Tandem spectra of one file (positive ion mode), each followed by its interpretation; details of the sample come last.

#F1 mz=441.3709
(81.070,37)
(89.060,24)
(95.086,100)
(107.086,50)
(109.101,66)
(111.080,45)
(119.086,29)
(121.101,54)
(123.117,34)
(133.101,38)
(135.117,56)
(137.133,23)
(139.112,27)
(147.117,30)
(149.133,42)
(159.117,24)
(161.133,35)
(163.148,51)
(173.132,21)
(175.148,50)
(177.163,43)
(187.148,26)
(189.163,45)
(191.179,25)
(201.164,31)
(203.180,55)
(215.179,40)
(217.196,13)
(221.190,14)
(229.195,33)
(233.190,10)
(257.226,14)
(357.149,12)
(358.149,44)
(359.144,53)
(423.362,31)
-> The ion is C30H49O2+. Likely class: Prenol lipids. tR 8.0 min.
Assigned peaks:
- 423.362: C30H47O+ (loss of H2O)
- 257.226: C19H29+ (loss of C11H20O2)
- 233.190: C16H25O+
- 229.195: C17H25+
- 221.190: C15H25O+
- 217.196: C16H25+
- 215.179: C16H23+
- 203.180: C15H23+
- 201.164: C15H21+
- 191.179: C14H23+
- 189.163: C14H21+
- 187.148: C14H19+
- 177.163: C13H21+
- 175.148: C13H19+
- 173.132: C13H17+
- 163.148: C12H19+
- 161.133: C12H17+
- 159.117: C12H15+
- 149.133: C11H17+
- 147.117: C11H15+
- 139.112: C9H15O+
- 137.133: C10H17+
- 135.117: C10H15+
- 133.101: C10H13+
- 123.117: C9H15+
- 121.101: C9H13+
- 119.086: C9H11+
- 111.080: C7H11O+
- 109.101: C8H13+
- 107.086: C8H11+
- 95.086: C7H11+
- 81.070: C6H9+

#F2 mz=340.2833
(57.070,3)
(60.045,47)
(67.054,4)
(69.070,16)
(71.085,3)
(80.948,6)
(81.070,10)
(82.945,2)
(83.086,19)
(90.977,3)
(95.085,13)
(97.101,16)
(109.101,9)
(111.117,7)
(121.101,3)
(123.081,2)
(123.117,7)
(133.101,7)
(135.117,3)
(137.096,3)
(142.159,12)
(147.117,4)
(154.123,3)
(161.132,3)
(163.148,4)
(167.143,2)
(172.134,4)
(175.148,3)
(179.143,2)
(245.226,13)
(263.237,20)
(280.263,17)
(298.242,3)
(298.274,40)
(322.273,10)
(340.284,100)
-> C20H38NO3+; most likely C20H37NO3 as [M+H]+. No structure assigned. tR 8.0 min.
Assigned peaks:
- 340.284: C20H38NO3+ (precursor)
- 322.273: C20H36NO2+ (loss of H2O)
- 298.274: C18H36NO2+ (loss of C2H2O)
- 280.263: C18H34NO+ (loss of C2H4O2)
- 263.237: C18H31O+ (loss of C2H7NO2)
- 245.226: C18H29+ (loss of C2H9NO3)
- 179.143: C12H19O+ (loss of C8H19NO2)
- 175.148: C13H19+ (loss of C7H19NO3)
- 172.134: C9H18NO2+ (loss of C11H20O)
- 167.143: C11H19O+ (loss of C9H19NO2)
- 163.148: C12H19+ (loss of C8H19NO3)
- 161.132: C12H17+ (loss of C8H21NO3)
- 154.123: C9H16NO+ (loss of C11H22O2)
- 147.117: C11H15+ (loss of C9H23NO3)
- 142.159: C9H20N+ (loss of C11H18O3)
- 137.096: C9H13O+
- 135.117: C10H15+
- 133.101: C10H13+
- 123.117: C9H15+
- 123.081: C8H11O+
- 121.101: C9H13+
- 111.117: C8H15+
- 109.101: C8H13+
- 97.101: C7H13+
- 95.085: C7H11+
- 83.086: C6H11+
- 81.070: C6H9+
- 71.085: C5H11+
- 69.070: C5H9+
- 67.054: C5H7+
- 60.045: C2H6NO+
- 57.070: C4H9+

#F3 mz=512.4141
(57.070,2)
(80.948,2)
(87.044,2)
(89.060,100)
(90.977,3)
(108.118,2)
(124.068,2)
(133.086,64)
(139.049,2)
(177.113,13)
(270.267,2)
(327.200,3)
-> C26H58NO8+; most likely C26H54O8 as [M+NH4]+. No structure assigned. tR 8.0 min.
Chance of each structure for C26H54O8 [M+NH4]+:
- Dodecylheptaglycol, CCCCCCCCCCCCOCCOCCOCCOCCOCCOCCOCCO 30%
- CCCCCCCCCCC(C)OCCOCCOCCOCCOCCOCCOCCO (in silico) 5%
- something else 65%
Assigned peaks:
- 177.113: C8H17O4+
- 133.086: C6H13O3+
- 89.060: C4H9O2+

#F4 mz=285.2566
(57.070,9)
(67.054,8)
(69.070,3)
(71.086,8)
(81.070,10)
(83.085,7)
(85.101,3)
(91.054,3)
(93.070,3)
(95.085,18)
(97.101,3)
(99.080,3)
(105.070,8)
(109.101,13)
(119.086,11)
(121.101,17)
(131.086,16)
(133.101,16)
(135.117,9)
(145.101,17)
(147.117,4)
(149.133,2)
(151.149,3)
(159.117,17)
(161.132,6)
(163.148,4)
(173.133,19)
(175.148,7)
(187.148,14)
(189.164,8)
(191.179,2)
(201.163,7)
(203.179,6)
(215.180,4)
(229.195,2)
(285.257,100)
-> The ion is C21H33+. tR 8.2 min.
Assigned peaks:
- 285.257: C21H33+ (precursor)
- 229.195: C17H25+ (loss of C4H8)
- 215.180: C16H23+ (loss of C5H10)
- 203.179: C15H23+ (loss of C6H10)
- 201.163: C15H21+ (loss of C6H12)
- 191.179: C14H23+ (loss of C7H10)
- 189.164: C14H21+ (loss of C7H12)
- 187.148: C14H19+ (loss of C7H14)
- 175.148: C13H19+ (loss of C8H14)
- 173.133: C13H17+ (loss of C8H16)
- 163.148: C12H19+ (loss of C9H14)
- 161.132: C12H17+ (loss of C9H16)
- 159.117: C12H15+ (loss of C9H18)
- 151.149: C11H19+ (loss of C10H14)
- 149.133: C11H17+ (loss of C10H16)
- 147.117: C11H15+ (loss of C10H18)
- 145.101: C11H13+ (loss of C10H20)
- 135.117: C10H15+ (loss of C11H18)
- 133.101: C10H13+ (loss of C11H20)
- 131.086: C10H11+ (loss of C11H22)
- 121.101: C9H13+ (loss of C12H20)
- 119.086: C9H11+ (loss of C12H22)
- 109.101: C8H13+ (loss of C13H20)
- 105.070: C8H9+ (loss of C13H24)
- 97.101: C7H13+ (loss of C14H20)
- 95.085: C7H11+ (loss of C14H22)
- 93.070: C7H9+ (loss of C14H24)
- 91.054: C7H7+ (loss of C14H26)
- 85.101: C6H13+
- 83.085: C6H11+
- 81.070: C6H9+
- 71.086: C5H11+
- 69.070: C5H9+
- 67.054: C5H7+
- 57.070: C4H9+

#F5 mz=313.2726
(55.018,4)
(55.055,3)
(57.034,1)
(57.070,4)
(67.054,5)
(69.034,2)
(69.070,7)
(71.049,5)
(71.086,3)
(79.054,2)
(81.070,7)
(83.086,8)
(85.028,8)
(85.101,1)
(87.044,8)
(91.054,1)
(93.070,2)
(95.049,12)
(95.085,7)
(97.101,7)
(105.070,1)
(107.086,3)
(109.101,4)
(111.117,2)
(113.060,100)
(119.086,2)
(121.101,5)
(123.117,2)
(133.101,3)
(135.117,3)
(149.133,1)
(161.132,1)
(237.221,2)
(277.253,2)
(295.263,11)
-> The ion is C19H37O3+. tR 8.3 min.
Assigned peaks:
- 295.263: C19H35O2+ (loss of H2O)
- 121.101: C9H13+ (loss of C10H24O3)
- 113.060: C6H9O2+
- 97.101: C7H13+
- 95.085: C7H11+
- 95.049: C6H7O+
- 87.044: C4H7O2+
- 85.028: C4H5O2+
- 83.086: C6H11+
- 81.070: C6H9+
- 71.049: C4H7O+
- 69.070: C5H9+
- 67.054: C5H7+
- 57.070: C4H9+

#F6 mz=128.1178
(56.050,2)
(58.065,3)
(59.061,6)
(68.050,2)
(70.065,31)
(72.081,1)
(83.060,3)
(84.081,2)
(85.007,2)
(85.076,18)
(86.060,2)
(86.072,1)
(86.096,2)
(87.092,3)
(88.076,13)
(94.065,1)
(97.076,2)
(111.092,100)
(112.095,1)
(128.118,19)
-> The ion is C6H14N3+. tR 8.3 min.
Chance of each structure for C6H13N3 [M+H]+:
- 2-(2-methyl-4,5-dihydroimidazol-1-yl)ethanamine, CC1=NCCN1CCN 10%
- something else 90%
Assigned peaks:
- 128.118: C6H14N3+ (precursor)
- 111.092: C6H11N2+ (loss of NH3)
- 85.076: C4H9N2+ (loss of C2H5N)
- 70.065: C4H8N+ (loss of C2H6N2)
- 59.061: C2H7N2+ (loss of C4H7N)

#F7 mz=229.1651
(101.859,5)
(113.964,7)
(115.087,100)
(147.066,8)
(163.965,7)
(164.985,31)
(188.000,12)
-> The ion is C10H21N4O2+. tR 8.3 min.
Assigned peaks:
- 115.087: C5H11N2O+ (loss of C5H10N2O)

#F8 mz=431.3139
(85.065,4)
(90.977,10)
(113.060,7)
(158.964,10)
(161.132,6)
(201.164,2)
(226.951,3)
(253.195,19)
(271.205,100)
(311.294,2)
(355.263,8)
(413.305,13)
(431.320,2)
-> The ion is C27H43O4+. tR 8.3 min.
Assigned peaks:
- 431.320: C27H43O4+ (precursor)
- 413.305: C27H41O3+ (loss of H2O)
- 355.263: C24H35O2+ (loss of C3H8O2)
- 271.205: C19H27O+ (loss of C8H16O3)
- 253.195: C19H25+ (loss of C8H18O4)
- 161.132: C12H17+
- 113.060: C6H9O2+

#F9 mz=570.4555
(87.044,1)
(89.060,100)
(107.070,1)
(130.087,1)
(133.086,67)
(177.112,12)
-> C29H64NO9+; most likely C29H60O9 as [M+NH4]+. No structure assigned. tR 8.3 min.
Chance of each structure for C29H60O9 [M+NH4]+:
- CCCCCCCCCCCC(C)OCCOCCOCCOCCOCCOCCOCCOCCO 26%
- CCCCCCCCCCCCCOCCOCCOCCOCCOCCOCCOCCOCCO 14%
- CCCCCCCCCCC(CC)OCCOCCOCCOCCOCCOCCOCCOCCO (in silico) 4%
- CCCCCCC(CCCCCC)OCCOCCOCCOCCOCCOCCOCCOCCO (in silico) 3%
- something else 53%
Assigned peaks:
- 177.112: C8H17O4+
- 133.086: C6H13O3+
- 89.060: C4H9O2+

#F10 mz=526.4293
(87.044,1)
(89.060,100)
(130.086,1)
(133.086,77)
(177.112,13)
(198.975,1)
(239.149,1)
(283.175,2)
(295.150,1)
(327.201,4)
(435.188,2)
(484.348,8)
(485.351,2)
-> C27H60NO8+; most likely C27H56O8 as [M+NH4]+. No structure assigned. Likely class: Organooxygen compounds. tR 8.4 min.
Chance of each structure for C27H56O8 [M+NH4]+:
- CCCCCCCCCCCCCOCCOCCOCCOCCOCCOCCOCCO 19%
- CCCCCCCCCCCC(C)OCCOCCOCCOCCOCCOCCOCCO (in silico) 10%
- something else 71%
Assigned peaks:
- 327.201: C14H31O8+ (loss of C13H29N)

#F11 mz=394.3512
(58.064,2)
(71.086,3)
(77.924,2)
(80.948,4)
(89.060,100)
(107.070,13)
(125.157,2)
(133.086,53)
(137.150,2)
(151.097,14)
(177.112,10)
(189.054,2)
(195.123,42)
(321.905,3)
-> C21H48NO5+; most likely C21H44O5 as [M+NH4]+. No structure assigned. tR 8.4 min.
Chance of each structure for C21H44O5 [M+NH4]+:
- 2-[2-[2-(2-tridecoxyethoxy)ethoxy]ethoxy]ethanol, CCCCCCCCCCCCCOCCOCCOCCOCCO 13%
- 2-[2-[2-(2-tridecan-7-yloxyethoxy)ethoxy]ethoxy]ethanol, CCCCCCC(CCCCCC)OCCOCCOCCOCCO 6%
- CCCCCCCCCCCC(C)OCCOCCOCCOCCO (in silico) 4%
- something else 77%
Assigned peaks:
- 195.123: C8H19O5+ (loss of C13H29N)
- 151.097: C6H15O4+
- 107.070: C4H11O3+

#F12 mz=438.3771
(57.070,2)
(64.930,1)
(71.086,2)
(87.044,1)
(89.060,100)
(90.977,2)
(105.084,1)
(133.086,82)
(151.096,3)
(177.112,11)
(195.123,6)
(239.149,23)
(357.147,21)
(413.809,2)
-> C23H52NO6+; most likely C23H48O6 as [M+NH4]+. No structure assigned. Likely class: Organooxygen compounds. tR 8.4 min.
Chance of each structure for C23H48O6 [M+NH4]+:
- 2-[2-[2-[2-(2-tridecoxyethoxy)ethoxy]ethoxy]ethoxy]ethanol, CCCCCCCCCCCCCOCCOCCOCCOCCOCCO 30%
- something else 70%
Assigned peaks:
- 239.149: C10H23O6+ (loss of C13H29N)
- 195.123: C8H19O5+

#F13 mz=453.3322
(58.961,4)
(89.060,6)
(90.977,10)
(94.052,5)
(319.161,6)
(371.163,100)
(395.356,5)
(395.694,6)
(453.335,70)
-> No annotation. tR 8.4 min.

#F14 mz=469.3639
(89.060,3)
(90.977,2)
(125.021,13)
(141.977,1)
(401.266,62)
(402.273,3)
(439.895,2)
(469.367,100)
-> Not annotated. tR 8.4 min.

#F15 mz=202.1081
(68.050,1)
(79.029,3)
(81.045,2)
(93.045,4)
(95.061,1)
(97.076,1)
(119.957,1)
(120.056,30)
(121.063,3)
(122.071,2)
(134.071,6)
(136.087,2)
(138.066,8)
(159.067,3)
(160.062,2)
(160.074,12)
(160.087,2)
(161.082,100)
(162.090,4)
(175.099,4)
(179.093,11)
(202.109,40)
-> The ion is C10H12N5+. tR 8.6 min.
Assigned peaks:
- 202.109: C10H12N5+ (precursor)
- 175.099: C9H11N4+ (loss of HCN)
- 161.082: C8H9N4+ (loss of C2H3N)
- 160.074: C8H8N4+•
- 134.071: C7H8N3+ (loss of C3H4N2)
- 120.056: C6H6N3+ (loss of C4H6N2)

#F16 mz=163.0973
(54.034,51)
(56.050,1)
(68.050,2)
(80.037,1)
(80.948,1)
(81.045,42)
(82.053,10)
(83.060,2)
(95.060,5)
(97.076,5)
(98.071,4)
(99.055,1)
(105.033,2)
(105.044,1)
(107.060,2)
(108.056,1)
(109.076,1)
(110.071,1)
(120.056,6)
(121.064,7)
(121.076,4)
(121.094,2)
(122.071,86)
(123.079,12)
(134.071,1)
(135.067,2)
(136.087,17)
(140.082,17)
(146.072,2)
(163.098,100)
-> The ion is C8H11N4+. tR 8.6 min.
Assigned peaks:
- 163.098: C8H11N4+ (precursor)
- 136.087: C7H10N3+ (loss of HCN)
- 123.079: C6H9N3+•
- 122.071: C6H8N3+ (loss of C2H3N)
- 121.076: C7H9N2+ (loss of CH2N2)
- 120.056: C6H6N3+ (loss of C2H5N)
- 98.071: C4H8N3+ (loss of C4H3N)
- 97.076: C5H9N2+ (loss of C3H2N2)
- 95.060: C5H7N2+ (loss of C3H4N2)
- 81.045: C4H5N2+ (loss of C4H6N2)
- 54.034: C3H4N+ (loss of C5H7N3)

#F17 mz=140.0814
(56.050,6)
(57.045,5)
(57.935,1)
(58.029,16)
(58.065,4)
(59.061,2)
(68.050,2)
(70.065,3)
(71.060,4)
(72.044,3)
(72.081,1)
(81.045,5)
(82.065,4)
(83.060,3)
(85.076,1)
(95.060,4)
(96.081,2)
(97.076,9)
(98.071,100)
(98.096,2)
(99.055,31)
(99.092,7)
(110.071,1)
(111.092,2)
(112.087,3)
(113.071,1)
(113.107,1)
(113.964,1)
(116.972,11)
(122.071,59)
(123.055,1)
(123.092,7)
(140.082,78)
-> The ion is C6H10N3O+. tR 8.6 min.
Assigned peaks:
- 140.082: C6H10N3O+ (precursor)
- 122.071: C6H8N3+ (loss of H2O)
- 99.055: C4H7N2O+ (loss of C2H3N)
- 98.071: C4H8N3+ (loss of C2H2O)
- 97.076: C5H9N2+ (loss of HNCO)
- 95.060: C5H7N2+ (loss of CH3NO)
- 82.065: C5H8N+ (loss of CH2N2O)
- 81.045: C4H5N2+ (loss of C2H5NO)
- 71.060: C3H7N2+ (loss of C3H3NO)
- 58.065: C3H8N+ (loss of C3H2N2O)
- 58.029: C2H4NO+ (loss of C4H6N2)
- 57.045: C2H5N2+ (loss of C4H5NO)
- 56.050: C3H6N+ (loss of C3H4N2O)

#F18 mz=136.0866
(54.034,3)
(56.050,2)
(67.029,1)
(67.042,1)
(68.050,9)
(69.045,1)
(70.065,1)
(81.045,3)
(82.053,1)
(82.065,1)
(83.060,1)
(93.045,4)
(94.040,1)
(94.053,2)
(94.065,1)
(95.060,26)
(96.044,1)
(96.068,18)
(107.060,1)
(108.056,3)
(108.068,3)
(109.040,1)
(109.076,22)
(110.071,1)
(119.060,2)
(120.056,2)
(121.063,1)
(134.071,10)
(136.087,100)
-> The ion is C7H10N3+. tR 8.6 min.
Assigned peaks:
- 136.087: C7H10N3+ (precursor)
- 120.056: C6H6N3+ (loss of CH4)
- 119.060: C7H7N2+ (loss of NH3)
- 109.076: C6H9N2+ (loss of HCN)
- 108.068: C6H8N2+•
- 108.056: C5H6N3+ (loss of C2H4)
- 107.060: C6H7N2+ (loss of CH3N)
- 95.060: C5H7N2+ (loss of C2H3N)
- 93.045: C5H5N2+ (loss of C2H5N)
- 81.045: C4H5N2+ (loss of C3H5N)
- 68.050: C4H6N+ (loss of C3H4N2)
- 67.029: C3H3N2+ (loss of C4H7N)
- 56.050: C3H6N+ (loss of C4H4N2)
- 54.034: C3H4N+ (loss of C4H6N2)

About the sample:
Sample origin: Gorilla gorilla
Mass spectrometer: Q Exactive
Sample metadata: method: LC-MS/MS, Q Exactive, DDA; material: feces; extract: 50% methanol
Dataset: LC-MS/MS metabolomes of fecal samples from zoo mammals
